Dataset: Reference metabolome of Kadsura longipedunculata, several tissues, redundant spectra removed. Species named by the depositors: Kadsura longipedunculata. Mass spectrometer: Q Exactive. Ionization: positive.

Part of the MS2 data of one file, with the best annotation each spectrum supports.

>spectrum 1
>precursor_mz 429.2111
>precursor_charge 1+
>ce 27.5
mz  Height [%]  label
211.1327  100.0  C12H19O3+
81.0341  86.1  C5H5O+
193.1222  57.4  C12H17O2+
429.2116  53.1  precursor
97.0288  45.6  C5H5O2+
69.0342  31.5  C4H5O+
85.0289  23.1  C4H5O2+
83.0496  21.5  C5H7O+
95.0496  18.8  C6H7O+
81.0705  17.8  C6H9+
57.0343  17.4  C3H5O+
83.0860  16.7  C6H11+
109.0286  15.0  C6H5O2+
91.0546  14.6  C7H7+
67.0550  12.9  C5H7+
79.0548  12.6  C6H7+
105.0703  12.5  C8H9+
127.0389  12.3  C6H7O3+
Annotation: Composition C21H33O9+; not identified further.

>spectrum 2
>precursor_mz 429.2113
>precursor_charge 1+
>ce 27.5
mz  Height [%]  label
211.1326  100.0  C12H19O3+
81.0340  92.9  C5H5O+
193.1221  64.7  C12H17O2+
429.2123  60.4  precursor
97.0288  51.0  C5H5O2+
69.0342  37.6  C4H5O+
83.0497  30.1  C5H7O+
85.0288  29.9  C4H5O2+
95.0496  25.6  C6H7O+
81.0704  24.5  C6H9+
149.0235  22.7  C8H5O3+
83.0861  22.6  C6H11+
151.0749  21.1  C9H11O2+
105.0703  20.7  C8H9+
57.0342  18.9  C3H5O+
269.1239  17.5  C10H21O8+
55.0550  17.3  C4H7+
93.0703  16.8  C7H9+
Annotation: Composition C21H33O9+; not identified further.

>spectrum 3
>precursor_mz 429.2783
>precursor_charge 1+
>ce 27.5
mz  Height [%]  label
429.2780  100.0  precursor
263.1429  37.0  C19H19O+
199.1116  33.1  C14H15O+
305.1894  30.4  C22H25O+
239.1429  26.7  C17H19O+
95.0860  23.8  C7H11+
411.2677  23.4  C30H35O+ (loss of H2O)
181.1011  23.2  C14H13+
107.0858  21.8  C8H11+
289.1945  17.5  C22H25+
67.0549  17.4  C5H7+
163.1115  16.3  C11H15O+
265.1585  16.3  C19H21O+
81.0705  15.6  C6H9+
221.1322  15.6  C17H17+
251.1428  15.4  C18H19O+
93.0703  15.2  C7H9+
249.1274  15.1  C18H17O+
Annotation: The ion is best explained as C30H37O2+.

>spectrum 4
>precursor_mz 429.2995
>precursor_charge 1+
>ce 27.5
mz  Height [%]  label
387.2890  100.0  C25H39O3+ (loss of C2H2O)
95.0860  79.8  C7H11+
107.0859  56.4  C8H11+
93.0703  43.8  C7H9+
109.1013  43.8  C8H13+
369.2787  43.7  C25H37O2+ (loss of C2H4O2)
121.1014  38.3  C9H13+
81.0704  37.4  C6H9+
119.0855  36.7  C9H11+
135.1168  34.0  C10H15+
145.1010  33.1  C11H13+
133.1012  30.0  C10H13+
229.1948  29.6  C17H25+
67.0550  28.3  C5H7+
105.0702  27.3  C8H9+
159.1168  25.9  C12H15+
147.1166  24.8  C11H15+
69.0705  23.7  C5H9+
Annotation: Composition C27H41O4+; not identified further.

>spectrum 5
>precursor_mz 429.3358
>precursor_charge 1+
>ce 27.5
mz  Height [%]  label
167.0702  100.0  C9H11O3+
69.0706  47.8  C5H9+
151.0752  22.1  C9H11O2+
83.0861  19.8  C6H11+
55.0550  14.1  C4H7+
81.0705  12.4  C6H9+
95.0860  11.7  C7H11+
137.0596  11.2  C8H9O2+
57.0707  10.9  C4H9+
97.1016  10.2  C7H13+
207.1013  9.3  C12H15O3+
165.0547  9.1  C9H9O3+
93.0703  8.6  C7H9+
429.3365  7.7  precursor
67.0549  7.2  C5H7+
205.0857  6.7  C12H13O3+
165.0907  6.5  C10H13O2+
111.1171  6.3  C8H15+
Annotation: Composition C28H45O3+; not identified further.

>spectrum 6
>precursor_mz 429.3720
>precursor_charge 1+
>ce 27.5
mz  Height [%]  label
165.0909  100.0  C10H13O2+
429.3723  30.6  precursor
163.1116  17.6  C11H15O+
57.0707  13.7  C4H9+
149.0960  13.4  C10H13O+
205.1222  11.2  C13H17O2+
177.0909  10.5  C11H13O2+
71.0862  10.1  C5H11+
137.0960  10.1  C9H13O+
191.1065  7.9  C12H15O2+
81.0704  6.7  C6H9+
95.0859  6.1  C7H11+
109.1014  6.0  C8H13+
164.0832  5.9
175.1117  5.7  C12H15O+
85.1017  5.3  C6H13+
219.1376  4.8  C14H19O2+
107.0859  4.4  C8H11+
Annotation: Composition C29H49O2+; not identified further.
Structure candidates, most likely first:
- Cc1c(C)c2c(c(C)c1O)C=CC(C)(CCCC(C)CCCC(C)CCCC(C)C)O2 as [M+H]+: 12%
- Tocopherylquinone, CC1=C(C)C(=O)C(CCC(C)(O)CCCC(C)CCCC(C)CCCC(C)C)=C(C)C1=O as [M+H-H2O]+: 9%
- Cc1c(C)c2c(c(C)c1O)CCC(C)(CCCC(C)CCCC(C)CCCC(C)(C)O)O2 as [M+H-H2O]+: 4%
- 13-hydroxy-alpha-tocopherol, Cc1c(C)c2c(c(C)c1O)CCC(C)(CCCC(C)CCCC(C)CCCC(C)CO)O2 as [M+H-H2O]+: 3%
- none of these: 72%

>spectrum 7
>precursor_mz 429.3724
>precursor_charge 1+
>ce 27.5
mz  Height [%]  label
165.0910  100.0  C10H13O2+
429.3723  30.7  precursor
163.1116  19.5  C11H15O+
57.0707  16.8  C4H9+
177.0910  14.5  C11H13O2+
71.0863  13.6  C5H11+
149.0960  12.6  C10H13O+
191.1065  10.5  C12H15O2+
137.0961  9.1  C9H13O+
205.1226  8.7  C13H17O2+
81.0705  7.0  C6H9+
95.0860  6.7  C7H11+
109.1015  6.5  C8H13+
85.1018  6.2  C6H13+
69.0706  5.8  C5H9+
219.1373  5.4  C14H19O2+
175.1115  4.7  C12H15O+
135.0804  4.5  C9H11O+
Annotation: Composition C29H49O2+; not identified further.
Structure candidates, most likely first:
- Cc1c(C)c2c(c(C)c1O)C=CC(C)(CCCC(C)CCCC(C)CCCC(C)C)O2 as [M+H]+: 12%
- Tocopherylquinone, CC1=C(C)C(=O)C(CCC(C)(O)CCCC(C)CCCC(C)CCCC(C)C)=C(C)C1=O as [M+H-H2O]+: 9%
- Cc1c(C)c2c(c(C)c1O)CCC(C)(CCCC(C)CCCC(C)CCCC(C)(C)O)O2 as [M+H-H2O]+: 4%
- 13-hydroxy-alpha-tocopherol, Cc1c(C)c2c(c(C)c1O)CCC(C)(CCCC(C)CCCC(C)CCCC(C)CO)O2 as [M+H-H2O]+: 3%
- none of these: 72%

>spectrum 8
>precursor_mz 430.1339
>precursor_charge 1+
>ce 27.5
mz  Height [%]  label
111.0444  100.0  C6H7O2+
164.0704  88.9  C9H10NO2+
220.0602  80.9  C11H10NO4+
192.0653  77.0  C10H10NO3+
83.0497  76.9  C5H7O+
238.0708  74.6  C11H12NO5+
412.1232  73.5  C18H22NO10+ (loss of H2O)
430.1339  67.9  precursor
123.0442  57.0  C7H7O2+
139.0389  46.9  C7H7O3+
147.0439  41.2  C9H7O2+
194.0811  38.2  C10H12NO3+
146.0600  37.4  C9H8NO+
133.0286  35.5  C8H5O2+
176.0704  34.1  C10H10NO2+
179.0335  34.0  C9H7O4+
195.0288  34.0  C9H7O5+
129.0546  33.8  C6H9O3+
Annotation: Composition C18H24NO11+; not identified further.

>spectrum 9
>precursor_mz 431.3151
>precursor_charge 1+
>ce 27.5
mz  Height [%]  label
167.0702  100.0  C9H11O3+
95.0859  35.8  C7H11+
81.0705  33.2  C6H9+
151.0750  32.5  C9H11O2+
413.3036  23.7  C27H41O3+ (loss of H2O)
109.1014  19.9  C8H13+
431.3151  18.8  precursor
189.0904  17.2  C12H13O2+
67.0549  15.9  C5H7+
93.0702  15.8  C7H9+
165.0548  14.4  C9H9O3+
123.1167  14.0  C9H15+
69.0705  13.7  C5H9+
137.0597  11.5  C8H9O2+
165.0912  10.9  C10H13O2+
207.1017  9.5  C12H15O3+
55.0550  9.2  C4H7+
203.1064  8.1  C13H15O2+
Annotation: Composition C27H43O4+; not identified further.

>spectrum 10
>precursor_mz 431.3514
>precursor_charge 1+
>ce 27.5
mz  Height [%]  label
167.0702  100.0  C9H11O3+
431.3514  37.1  precursor
151.0753  35.9  C9H11O2+
57.0707  23.2  C4H9+
71.0862  18.6  C5H11+
137.0597  15.1  C8H9O2+
207.1014  12.2  C12H15O3+
165.0546  11.1  C9H9O3+
85.1017  11.0  C6H13+
165.0910  11.0  C10H13O2+
81.0705  10.9  C6H9+
193.0859  10.8  C11H13O3+
95.0859  10.1  C7H11+
69.0706  9.5  C5H9+
189.0909  9.4  C12H13O2+
221.1175  7.6  C13H17O3+
83.0860  6.8  C6H11+
179.0704  6.5  C10H11O3+
Annotation: Composition C28H47O3+; not identified further.

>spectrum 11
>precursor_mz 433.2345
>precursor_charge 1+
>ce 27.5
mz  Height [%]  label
335.2578  100.0  C21H35O3+ (loss of H3PO4)
98.9845  90.3  H4O4P+
81.0705  64.8  C6H9+
67.0549  60.1  C5H7+
95.0860  55.6  C7H11+
261.2211  50.5  C18H29O+
93.0703  46.0  C7H9+
107.0858  37.7  C8H11+
79.0549  31.5  C6H7+
109.1014  24.5  C8H13+
91.0547  23.3  C7H7+
121.1012  23.3  C9H13+
173.0210  19.5  C3H10O6P+
135.1166  17.9  C10H15+
105.0701  17.8  C8H9+
55.0550  16.6  C4H7+
243.2101  16.5  C18H27+
119.0857  15.0  C9H11+
Annotation: C21H38O7P+; most likely C21H37O7P as [M+H]+. No structure assigned. Likely class: Glycerophospholipids.

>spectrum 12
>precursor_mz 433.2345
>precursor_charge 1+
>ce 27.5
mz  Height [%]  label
98.9846  100.0  H4O4P+
335.2577  92.1  C21H35O3+ (loss of H3PO4)
67.0550  70.1  C5H7+
81.0705  69.0  C6H9+
93.0703  59.1  C7H9+
95.0860  55.1  C7H11+
261.2211  50.0  C18H29O+
79.0549  38.4  C6H7+
107.0857  35.5  C8H11+
109.1015  34.2  C8H13+
121.1015  26.4  C9H13+
91.0547  25.3  C7H7+
105.0702  23.2  C8H9+
135.1167  19.2  C10H15+
145.1010  18.1  C11H13+
173.0206  17.5  C3H10O6P+
149.1324  16.8  C11H17+
131.0855  16.7  C10H11+
Annotation: C21H38O7P+; most likely C21H37O7P as [M+H]+. No structure assigned. Likely class: Glycerophospholipids.

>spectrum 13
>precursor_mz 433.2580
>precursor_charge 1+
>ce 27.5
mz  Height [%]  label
341.2107  100.0  C22H29O3+ (loss of C3H8O3)
433.2580  62.1  precursor
79.0549  40.5  C6H7+
415.2476  39.2  C25H35O5+ (loss of H2O)
91.0547  32.3  C7H7+
93.0703  31.9  C7H9+
67.0550  31.2  C5H7+
81.0705  28.9  C6H9+
105.0702  28.0  C8H9+
55.0551  27.3  C4H7+
95.0496  27.1  C6H7O+
131.0856  24.5  C10H11+
323.2007  24.5  C22H27O2+
129.0698  23.8  C10H9+
149.0961  21.9  C10H13O+
97.1015  21.1  C7H13+
145.0646  20.7  C10H9O+
107.0859  18.7  C8H11+
Annotation: Composition C25H37O6+; not identified further.

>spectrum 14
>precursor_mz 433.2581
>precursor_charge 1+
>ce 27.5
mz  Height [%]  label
341.2108  100.0  C22H29O3+ (loss of C3H8O3)
433.2578  70.9  precursor
79.0548  47.0  C6H7+
91.0547  44.2  C7H7+
67.0550  39.6  C5H7+
81.0704  39.3  C6H9+
93.0703  38.2  C7H9+
415.2472  37.7  C25H35O5+ (loss of H2O)
55.0550  32.2  C4H7+
105.0702  31.7  C8H9+
95.0496  31.1  C6H7O+
131.0855  29.9  C10H11+
145.0647  27.2  C10H9O+
129.0699  22.6  C10H9+
97.1016  22.2  C7H13+
323.1998  21.9  C22H27O2+
95.0859  21.6  C7H11+
149.0959  21.2  C10H13O+
Annotation: Composition C25H37O6+; not identified further.

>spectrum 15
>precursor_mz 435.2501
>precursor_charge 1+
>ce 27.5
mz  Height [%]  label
337.2733  100.0  C21H37O3+ (loss of H3PO4)
81.0704  86.5  C6H9+
98.9846  72.9  H4O4P+
95.0860  71.7  C7H11+
67.0549  69.6  C5H7+
109.0652  36.4  C7H9O+
93.0706  36.2  C7H9+
109.1015  32.8  C8H13+
79.0548  30.8  C6H7+
105.0701  27.5  C8H9+
69.0706  24.8  C5H9+
55.0550  24.3  C4H7+
107.0857  23.8  C8H11+
119.0859  23.8  C9H11+
133.1012  21.8  C10H13+
91.0547  21.7  C7H7+
263.2375  20.2  C18H31O+
121.1015  20.0  C9H13+
Annotation: C21H40O7P+; most likely C21H39O7P as [M+H]+. No structure assigned. Likely class: Glycerophospholipids.

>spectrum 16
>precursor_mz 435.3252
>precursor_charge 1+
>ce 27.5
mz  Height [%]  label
133.1011  100.0  C10H13+
135.1167  39.0  C10H15+
107.0859  34.6  C8H11+
119.0856  34.3  C9H11+
435.3268  29.2  precursor
105.0702  27.2  C8H9+
147.1164  25.5  C11H15+
95.0860  23.0  C7H11+
93.0704  22.6  C7H9+
109.1012  22.2  C8H13+
121.1013  19.2  C9H13+
81.0704  18.0  C6H9+
159.1171  17.9  C12H15+
145.1009  14.9  C11H13+
91.0548  13.8  C7H7+
417.3159  13.3  C30H41O+ (loss of H2O)
67.0549  13.0  C5H7+
161.1322  13.0  C12H17+
Annotation: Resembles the [M+H-H2O]+ spectrum of enoxolone (CC1(C(=O)O)CCC2(C)CCC3(C)C(=CC(=O)C4C5(C)CCC(O)C(C)(C)C5CCC43C)C2C1, m/z 453.3363); the precursor differs by -H2O. That gives C30H43O2+. Treat the relationship as a lead only.

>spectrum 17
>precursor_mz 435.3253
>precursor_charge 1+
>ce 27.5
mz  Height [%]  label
107.0858  100.0  C8H11+
121.1012  90.6  C9H13+
133.1012  80.0  C10H13+
95.0859  72.2  C7H11+
105.0701  69.4  C8H9+
81.0705  69.2  C6H9+
135.1167  67.4  C10H15+
93.0703  66.6  C7H9+
119.0857  65.6  C9H11+
435.3251  57.6  precursor
123.1168  49.4  C9H15+
109.1014  48.4  C8H13+
175.1480  45.1  C13H19+
147.1165  43.4  C11H15+
145.1010  39.0  C11H13+
159.1168  38.0  C12H15+
91.0546  37.4  C7H7+
199.1479  35.2  C15H19+
Annotation: Level 3: related to the [M+H-H2O]+ ion of enoxolone, CC1(C(=O)O)CCC2(C)CCC3(C)C(=CC(=O)C4C5(C)CCC(O)C(C)(C)C5CCC43C)C2C1, with -H2O (-18.0106 Da). That gives C30H43O2+.

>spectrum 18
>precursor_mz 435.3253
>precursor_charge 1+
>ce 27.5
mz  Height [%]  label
435.3257  100.0  precursor
159.1168  81.6  C12H15+
145.1011  65.9  C11H13+
201.1636  57.0  C15H21+
119.0857  55.5  C9H11+
133.1011  55.5  C10H13+
95.0860  53.8  C7H11+
105.0702  51.3  C8H9+
107.0858  45.7  C8H11+
93.0703  44.6  C7H9+
109.1014  44.2  C8H13+
121.1014  39.2  C9H13+
81.0705  38.4  C6H9+
161.1323  33.4  C12H17+
147.1167  32.0  C11H15+
203.1794  31.7  C15H23+
131.0855  31.6  C10H11+
199.1480  31.2  C15H19+
Annotation: Composition C30H43O2+; not identified further. Likely class: Prenol lipids.

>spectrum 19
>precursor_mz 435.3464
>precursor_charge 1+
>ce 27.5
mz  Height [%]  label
153.0545  100.0  C8H9O3+
417.3355  35.0  C27H45O3+ (loss of H2O)
125.0597  9.6  C7H9O2+
435.3461  6.7  precursor
141.0538  4.5  C7H9O3+
418.3399  3.0
99.0443  2.9
154.0576  2.6
111.0443  2.4
Annotation: Composition C27H47O4+; not identified further.

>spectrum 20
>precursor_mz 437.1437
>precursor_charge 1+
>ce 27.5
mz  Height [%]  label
107.0494  100.0  C7H7O+
341.1013  8.0  C19H17O6+ (loss of C2H8O4)
193.0494  7.1  C10H9O4+
235.0597  6.8  C12H11O5+
353.1015  6.8  C20H17O6+ (loss of CH8O4)
317.1017  6.0  C17H17O6+
287.0912  5.0  C16H15O5+
151.0389  4.8  C8H7O3+
181.0493  4.4  C9H9O4+
211.0600  4.3  C10H11O5+
299.0917  3.5  C17H15O5+
365.1012  3.5  C21H17O6+ (loss of H8O4)
247.0596  3.4  C13H11O5+
275.0919  3.0  C15H15O5+
259.0595  2.6  C14H11O5+
139.0387  2.5  C7H7O3+
85.0289  2.0  C4H5O2+
149.0597  2.0  C9H9O2+
Annotation: C21H24O10, seen as [M+H]+. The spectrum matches Nothofagin, OCC1OC(c2c(O)cc(O)c(C(=O)CCc3ccc(O)cc3)c2O)C(O)C(O)C1O (MSI level 2). The spectrum does not separate it from Phloridzin (O=C(CCc1ccc(O)cc1)c1c(O)cc(O)cc1OC1OC(CO)C(O)C(O)C1O).

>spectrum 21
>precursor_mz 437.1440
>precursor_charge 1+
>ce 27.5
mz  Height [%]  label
107.0494  100.0  C7H7O+
353.1019  8.0  C20H17O6+ (loss of CH8O4)
193.0495  7.7  C10H9O4+
341.1023  7.2  C19H17O6+ (loss of C2H8O4)
235.0597  6.3  C12H11O5+
317.1019  6.2  C17H17O6+
181.0495  4.5  C9H9O4+
211.0603  4.5  C10H11O5+
287.0915  4.5  C16H15O5+
299.0912  4.2  C17H15O5+
151.0388  3.7  C8H7O3+
247.0601  3.6  C13H11O5+
365.1018  3.6  C21H17O6+ (loss of H8O4)
259.0601  2.9  C14H11O5+
85.0289  2.4  C4H5O2+
205.0495  2.4  C11H9O4+
139.0391  2.0  C7H7O3+
163.0388  2.0  C9H7O3+
Annotation: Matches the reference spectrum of Nothofagin. Formula C21H24O10, ion [M+H]+, structure O=C(CCc1ccc(O)cc1)c1c(O)cc(O)c(C2OC(CO)C(O)C(O)C2O)c1O. Could also be Phloridzin (O=C(CCc1ccc(O)cc1)c1c(O)cc(O)cc1OC1OC(CO)C(O)C(O)C1O).

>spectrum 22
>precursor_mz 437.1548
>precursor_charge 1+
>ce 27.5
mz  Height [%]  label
437.1555  100.0  precursor
84.0450  86.3  C4H6NO+
245.0920  54.0  C13H13N2O3+
263.1023  53.0  C13H15N2O4+
217.0968  40.4  C12H13N2O2+
163.0389  32.3  C9H7O3+
178.0863  31.3  C10H12NO2+
176.0703  30.6  C10H10NO2+
202.0496  24.0  C11H8NO3+
111.0444  23.6  C6H7O2+
204.0652  22.5  C11H10NO3+
162.0548  21.0  C9H8NO2+
83.0498  16.5  C5H7O+
200.0713  15.9  C12H10NO2+
227.0803  15.3
391.1498  14.8  C19H23N2O7+ (loss of CH2O2)
161.0597  14.6  C10H9O2+
228.0669  13.1
Annotation: Best formula C20H24N2O9 as [M+H]+; not identified further.

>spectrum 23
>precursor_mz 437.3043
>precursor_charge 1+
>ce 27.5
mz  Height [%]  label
95.0859  100.0  C7H11+
419.2934  99.2  C29H39O2+ (loss of H2O)
237.1637  36.4  C18H21+
133.1011  29.4  C10H13+
107.0857  29.3  C8H11+
67.0549  28.8  C5H7+
93.0703  27.4  C7H9+
437.3016  27.1  precursor
105.0701  26.9  C8H9+
159.1165  25.6  C12H15+
181.1009  24.7  C14H13+
209.1324  24.6  C16H17+
223.1480  23.7  C17H19+
157.1009  23.5  C12H13+
109.1013  23.3  C8H13+
121.1012  23.3  C9H13+
171.1167  21.8  C13H15+
81.0704  21.6  C6H9+
Annotation: Composition C29H41O3+; not identified further.

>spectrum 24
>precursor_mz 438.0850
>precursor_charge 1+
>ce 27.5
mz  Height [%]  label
349.0373  100.0  C16H13O7S+ (loss of C3H7NO2)
153.0181  82.3  C7H5O4+
166.0624  38.0  C9H10O3+•
421.0587  28.2  C19H17O9S+ (loss of NH3)
149.0233  26.4  C8H5O3+
367.0479  24.0  C16H15O8S+ (loss of C3H5NO)
331.0263  20.4  C16H11O6S+
167.0162  20.1  C8H7O2S+
133.0284  18.8  C8H5O2+
275.0369  16.6  C14H11O4S+
151.0389  15.0  C8H7O3+
154.9795  14.6
165.0546  14.5  C9H9O3+
261.0213  14.0  C13H9O4S+
303.0315  13.8  C15H11O5S+
438.0840  12.9  precursor
200.9851  11.4  C7H5O5S+
233.0263  11.3  C12H9O3S+
Annotation: Best ion formula, uncertain: C19H20NO9S+.

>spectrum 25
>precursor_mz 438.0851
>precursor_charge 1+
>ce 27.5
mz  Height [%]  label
153.0181  100.0  C7H5O4+
254.0480  70.6  C11H12NO4S+
169.0317  24.4  C8H9O2S+
331.0267  19.8  C16H11O6S+
208.0425  18.7  C10H10NO2S+
316.0031  18.6  C15H8O6S+•
74.0066  12.5  C2H4NS+
88.0399  12.4  C3H6NO2+
291.0831  11.4
333.0429  9.9  C16H13O6S+
286.0741  9.2  C12H16NO5S+
176.0164  8.5  C9H6NOS+
299.0006  7.7
149.0056  7.3  C8H5OS+
194.0449  6.5  C9H8NO4+
123.0441  6.3  C7H7O2+
293.0480  6.1  C14H13O5S+
321.0430  5.7  C15H13O6S+
Annotation: C19H20NO9S+; most likely C19H19NO9S as [M+H]+. No structure assigned.

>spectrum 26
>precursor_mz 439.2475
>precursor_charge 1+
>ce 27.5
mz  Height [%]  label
375.2312  100.0  C26H31O2+ (loss of CH2O2 + H2O)
67.0550  96.3  C5H7+
95.0859  81.4  C7H11+
393.2417  67.1  C26H33O3+ (loss of CH2O2)
109.1013  64.2  C8H13+
143.0855  53.9  C11H11+
185.0956  53.4  C13H13O+
145.0646  49.3  C10H9O+
81.0705  47.7  C6H9+
253.1586  45.8  C18H21O+
93.0703  45.7  C7H9+
169.1008  45.2  C13H13+
91.0548  43.9  C7H7+
251.1426  38.1  C18H19O+
119.0860  38.0  C9H11+
159.0803  37.4  C11H11O+
105.0703  33.3  C8H9+
107.0859  31.9  C8H11+
Annotation: Composition C27H35O5+; not identified further.

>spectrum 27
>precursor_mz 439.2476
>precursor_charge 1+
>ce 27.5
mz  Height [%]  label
439.2472  100.0  precursor
93.0703  20.5  C7H9+
95.0859  14.1  C7H11+
67.0549  7.5  C5H7+
91.0547  6.1  C7H7+
119.0856  5.9  C9H11+
133.1012  5.2  C10H13+
81.0705  5.1  C6H9+
83.0497  4.5  C5H7O+
121.1013  4.5  C9H13+
107.0858  4.2  C8H11+
105.0701  4.1  C8H9+
109.1013  3.9  C8H13+
159.0804  3.9  C11H11O+
145.1011  3.6  C11H13+
159.1168  3.3  C12H15+
79.0549  3.0  C6H7+
169.1010  2.9  C13H13+
Annotation: Composition C27H35O5+; not identified further.

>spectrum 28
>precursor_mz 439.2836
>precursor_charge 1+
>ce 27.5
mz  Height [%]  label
439.2841  100.0  precursor
95.0859  32.8  C7H11+
93.0704  22.3  C7H9+
145.1010  19.0  C11H13+
105.0702  18.9  C8H9+
131.0855  18.8  C10H11+
119.0857  18.3  C9H11+
107.0858  17.6  C8H11+
81.0705  17.1  C6H9+
157.1011  16.8  C12H13+
133.1012  16.0  C10H13+
159.1167  15.0  C12H15+
393.2786  14.3  C27H37O2+ (loss of CH2O2)
67.0550  13.7  C5H7+
143.0854  13.4  C11H11+
91.0547  13.2  C7H7+
109.1014  13.2  C8H13+
83.0497  13.1  C5H7O+
Annotation: Composition C28H39O4+; not identified further.

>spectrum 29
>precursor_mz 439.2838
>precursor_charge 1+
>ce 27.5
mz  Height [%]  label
173.0961  100.0  C12H13O+
191.1064  67.7  C12H15O2+
67.0550  59.3  C5H7+
95.0859  58.3  C7H11+
187.1117  47.1  C13H15O+
131.0857  45.2  C10H11+
109.1015  42.9  C8H13+
157.1011  42.4  C12H13+
403.2655  42.4
171.1167  38.4  C13H15+
145.1012  37.5  C11H13+
183.1169  31.9  C14H15+
93.0704  30.2  C7H9+
231.1380  28.2  C15H19O2+
81.0704  28.0  C6H9+
119.0860  27.9  C9H11+
121.1013  27.4  C9H13+
105.0704  26.7  C8H9+
Annotation: Composition C28H39O4+; not identified further.
